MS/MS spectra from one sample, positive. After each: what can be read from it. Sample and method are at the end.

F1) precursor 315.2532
139.1116 -- 5.1 "C9H15O+",
149.0958 -- 4.2 "C10H13O+",
185.1171 -- 33.0 "C10H17O3+",
203.1276 -- 48.3 "C10H19O4+",
204.7846 -- 10.3,
259.1899 -- 100.0 "C14H27O4+ (C4H8 lost)",
284.0658 -- 5.7
Interpretation: Level 3: C18H34O4 | [M+H]+ | Dibutyl sebacate or isomer | O=C(CCCCCCCCC(=O)OCCCC)OCCCC. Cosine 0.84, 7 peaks. RT 1401 s.

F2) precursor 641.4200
204.7788 -- 8.6,
204.7887 -- 32.2,
284.0662 -- 20.0,
373.2542 -- 12.0,
377.2451 -- 15.4,
391.2833 -- 21.2 "C24H39O4+",
411.2675 -- 10.4 "C30H35O+",
418.4641 -- 9.3,
429.2774 -- 12.0,
471.2874 -- 8.1,
472.4055 -- 8.6,
563.3865 -- 22.9,
581.3972 -- 100.0 "C40H53O3+ (C2H4O2 lost)",
641.4188 -- 7.3 "C42H57O5+ precursor"
Interpretation: Ion formula C42H57O5+; adduct and structure open. RT 1370 s.
Ranked candidates for C42H58O6 [M+H-H2O]+: Fucoxanthin, CC(=O)OC1CC(C)(C)C(=C=CC(C)=CC=CC(C)=CC=CC=C(C)C=CC=C(C)C(=O)CC23OC2(C)CC(O)CC3(C)C)C(C)(O)C1 (0.29); not listed (0.71)

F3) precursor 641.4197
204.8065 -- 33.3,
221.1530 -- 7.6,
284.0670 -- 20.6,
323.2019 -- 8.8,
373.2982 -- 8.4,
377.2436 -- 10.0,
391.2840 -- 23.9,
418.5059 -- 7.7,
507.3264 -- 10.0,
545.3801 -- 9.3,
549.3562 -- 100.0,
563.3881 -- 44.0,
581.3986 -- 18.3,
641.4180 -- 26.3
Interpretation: Unknown. RT 949 s.

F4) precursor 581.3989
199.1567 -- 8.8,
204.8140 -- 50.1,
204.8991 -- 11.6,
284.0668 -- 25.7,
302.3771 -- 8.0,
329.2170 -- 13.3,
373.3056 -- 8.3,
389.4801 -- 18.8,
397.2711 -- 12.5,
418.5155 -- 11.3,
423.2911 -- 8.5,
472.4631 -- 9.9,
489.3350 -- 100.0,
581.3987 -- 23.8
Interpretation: Unassigned. RT 903 s.

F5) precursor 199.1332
50.9041 -- 4.3,
55.9125 -- 3.9,
107.0857 -- 5.4 "C8H11+ (C3H8O3 lost)",
109.1012 -- 5.3 "C8H13+ (C3H6O3 lost)",
111.0440 -- 28.6 "C6H7O2+ (C5H12O lost)",
125.0598 -- 12.0 "C7H9O2+ (C4H10O lost)",
135.1168 -- 38.3 "C10H15+ (CH2O2 + H2O lost)",
137.1323 -- 5.6 "C10H17+ (CH2O3 lost)",
145.1012 -- 37.1 "C11H13+ (3 H2O lost)",
149.8894 -- 3.9,
153.1274 -- 18.8 "C10H17O+ (CH2O2 lost)",
158.0027 -- 7.1,
163.1117 -- 100.0 "C11H15O+ (2 H2O lost)",
181.1223 -- 14.0 "C11H17O2+ (H2O lost)"
Interpretation: Ion formula C11H19O3+; adduct and structure open. RT 384 s.

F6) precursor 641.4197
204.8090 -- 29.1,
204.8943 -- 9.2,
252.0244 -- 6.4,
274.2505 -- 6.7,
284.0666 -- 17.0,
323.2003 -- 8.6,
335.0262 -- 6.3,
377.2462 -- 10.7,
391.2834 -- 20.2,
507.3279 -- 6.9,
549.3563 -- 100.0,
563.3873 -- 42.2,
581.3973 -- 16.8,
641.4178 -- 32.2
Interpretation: Unassigned. RT 922 s.

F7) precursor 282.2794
95.0856 -- 3.9,
135.1167 -- 7.2 "C10H15+",
149.1323 -- 10.4 "C11H17+",
163.1482 -- 6.9,
165.1639 -- 3.1,
177.1636 -- 8.9,
191.1792 -- 5.2,
204.7827 -- 13.1,
247.2416 -- 100.0 "C18H31+ (H2O + NH3 lost)",
282.2786 -- 11.8 "C18H36NO+ precursor"
Interpretation: Ion formula C18H36NO+; adduct and structure open. RT 1400 s.

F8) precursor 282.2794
95.0856 -- 3.9,
135.1169 -- 5.6 "C10H15+",
149.1327 -- 10.2 "C11H17+",
163.1482 -- 8.4,
177.1638 -- 9.0,
184.1697 -- 3.5,
191.1795 -- 5.0,
204.7814 -- 9.8,
247.2418 -- 100.0 "C18H31+ (H2O + NH3 lost)",
282.2791 -- 10.2 "C18H36NO+ precursor"
Interpretation: Ion formula C18H36NO+; adduct and structure open. RT 1402 s.

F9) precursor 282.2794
95.0856 -- 5.8 "C7H11+",
135.1168 -- 5.5 "C10H15+",
149.1325 -- 9.2 "C11H17+",
151.1479 -- 3.3,
163.1481 -- 8.0,
177.1637 -- 6.6,
191.1795 -- 5.2,
204.7810 -- 10.5,
247.2417 -- 100.0 "C18H31+ (H2O + NH3 lost)",
282.2788 -- 12.1 "C18H36NO+ precursor"
Interpretation: Ion formula C18H36NO+; adduct and structure open. RT 1405 s.

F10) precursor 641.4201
204.7816 -- 11.5,
204.7907 -- 31.8,
284.0668 -- 17.7,
373.2538 -- 11.5,
377.2469 -- 15.5 "C26H33O2+",
391.2835 -- 19.8 "C24H39O4+",
411.2658 -- 13.4,
429.2784 -- 12.1 "C30H37O2+",
433.2742 -- 9.0 "C29H37O3+",
433.3103 -- 8.6 "C30H41O2+",
471.2879 -- 11.6 "C32H39O3+",
563.3866 -- 26.1,
581.3973 -- 100.0 "C40H53O3+ (C2H4O2 lost)",
641.4199 -- 9.4 "C42H57O5+ precursor"
Interpretation: Ion formula C42H57O5+; adduct and structure open. RT 1377 s.
Ranked candidates for C42H58O6 [M+H-H2O]+: Fucoxanthin, CC(=O)OC1CC(C)(C)C(=C=CC(C)=CC=CC(C)=CC=CC=C(C)C=CC=C(C)C(=O)CC23OC2(C)CC(O)CC3(C)C)C(C)(O)C1 (0.29); not listed (0.71)

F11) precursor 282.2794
95.0859 -- 5.2 "C7H11+",
135.1166 -- 5.4 "C10H15+",
148.1917 -- 4.6,
149.1325 -- 13.1 "C11H17+",
163.1480 -- 6.8,
177.1631 -- 7.4,
191.1785 -- 5.3,
204.7765 -- 31.1,
204.8612 -- 4.6,
247.2418 -- 100.0 "C18H31+ (H2O + NH3 lost)",
249.8715 -- 4.6,
251.9910 -- 6.1,
258.3071 -- 6.9,
282.2786 -- 9.5 "C18H36NO+ precursor"
Interpretation: Ion formula C18H36NO+; adduct and structure open. RT 1411 s.

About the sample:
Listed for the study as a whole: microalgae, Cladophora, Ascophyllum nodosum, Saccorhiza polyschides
Acquired on: LTQ Orbitrap
Extract: ethyl acetate
Material: microalgal culture extract
Strain: CCAP 941-6
Dataset: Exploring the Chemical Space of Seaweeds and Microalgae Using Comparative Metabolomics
